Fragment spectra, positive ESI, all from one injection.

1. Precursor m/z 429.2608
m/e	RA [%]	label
91.927	4
96.070	4
168.958	4
169.120	5	C8H18NaO2+
171.005	14
177.102	3
189.016	21	C8H6NaO4+
214.877	3
248.306	3
253.072	4
263.076	3
301.140	35	C16H22NaO4+
311.247	3
317.136	8	C16H22NaO5+
338.013	4
360.810	3
367.169	5
429.261	100	C24H38NaO5+ (precursor)
Result: Ion C24H38NaO5+, likely [M+Na]+ of C24H38O5; structure open. Observed at 607 s.

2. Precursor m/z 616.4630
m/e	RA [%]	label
57.034	10	C3H5O+
59.050	100	C3H7O+
99.081	3
117.091	25	C6H13O2+
175.133	7	C9H19O3+
Result: PPG (10), CC(O)COC(C)COC(C)COC(C)COC(C)COC(C)COC(C)COC(C)COC(C)COC(C)CO or a close isomer (C30H62O11, [M+NH4]+). Observed at 759 s.
Candidates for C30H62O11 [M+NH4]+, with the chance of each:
  PPG (10), CC(O)COC(C)COC(C)COC(C)COC(C)COC(C)COC(C)COC(C)COC(C)COC(C)CO 40%
  CC(O)COC(C)COC(C)COC(C)COC(C)COCC(C)OCC(C)OCC(C)OCC(C)OCC(C)O 6%
  none of these 54%

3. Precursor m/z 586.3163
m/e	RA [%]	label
107.049	5	C7H7O+
133.065	11	C9H9O+
135.080	100	C9H11O+
173.096	8	C12H13O+
191.107	3
285.148	13	C18H21O3+
325.179	12	C21H25O3+
Result: Ion C36H44NO6+, likely [M+NH4]+ of C36H40O6; structure open. Likely class: Benzene and substituted derivatives. Observed at 572 s.
Candidates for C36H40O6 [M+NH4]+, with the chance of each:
  CC(C)(c1ccc(O)cc1)c1ccc(OCC(O)COc2ccc(C(C)(C)c3ccc(OCC4CO4)cc3)cc2)cc1 39%
  CC1(C)c2ccc(cc2)OCC(O)COc2ccc(cc2)C(C)(C)c2ccc(cc2)OCC(O)COc2ccc1cc2 32%
  none of these 29%

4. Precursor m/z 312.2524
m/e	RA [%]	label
60.045	65	C2H6NO+
69.070	24	C5H9+
81.070	18	C6H9+
83.086	20	C6H11+
95.085	18	C7H11+
97.101	16	C7H13+
109.101	11	C8H13+
123.117	10	C9H15+
128.143	21	C8H18N+
133.101	11	C10H13+
135.117	8	C10H15+
147.117	10	C11H15+
217.195	16	C16H25+ (loss of C2H9NO3)
235.205	23	C16H27O+ (loss of C2H7NO2)
252.232	28	C16H30NO+ (loss of C2H4O2)
270.242	56	C16H32NO2+ (loss of C2H2O)
294.242	13	C18H32NO2+ (loss of H2O)
312.252	100	C18H34NO3+ (precursor)
Result: Ion formula C18H34NO3+; adduct and structure open. Observed at 566 s.

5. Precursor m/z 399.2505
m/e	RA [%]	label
55.055	46	C4H7+
57.070	100	C4H9+
83.086	41	C6H11+
89.060	6	C4H9O2+
95.085	18
98.984	20	H4O4P+
101.096	45	C6H13O+
109.101	6
123.117	6
125.000	6	C2H6O4P+
125.096	7
143.010	33	C2H8O5P+
151.138	5
199.073	65	C6H16O5P+
255.749	5
264.240	6
299.161	8	C12H28O6P+
399.250	10	C18H40O7P+ (precursor)
Result: [M+H]+ of C18H39O7P. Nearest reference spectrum Tri(butoxyethyl)phosphate, CCCCOCCOP(=O)(OCCOCCCC)OCCOCCCC; the fit is partial, so an isomer is as likely. Belongs to Organic phosphoric acids and derivatives. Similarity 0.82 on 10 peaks. Observed at 568 s.

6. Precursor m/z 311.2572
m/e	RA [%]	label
55.055	31	C4H7+
57.034	39	C3H5O+
57.070	23	C4H9+
67.054	46	C5H7+
69.070	98	C5H9+
71.086	15	C5H11+
81.070	75	C6H9+
83.086	87	C6H11+
93.070	28	C7H9+
95.085	68	C7H11+
97.101	61	C7H13+
107.085	21	C8H11+
109.101	29	C8H13+
121.101	47	C9H13+
123.117	17	C9H15+
135.117	43	C10H15+
149.132	18	C11H17+
311.257	100	C19H35O3+ (precursor)
Result: Ion formula C19H35O3+; adduct and structure open. Likely class: Glycerolipids. Observed at 542 s.

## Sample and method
Source: Methanobacterium
Instrument: Q-Exactive
Sample: method: Q-Exactive, MS2 high resolution; treatment: 15N labelling; genotype: wild type
Study: Methanobacter - Natural Product screen
Accession: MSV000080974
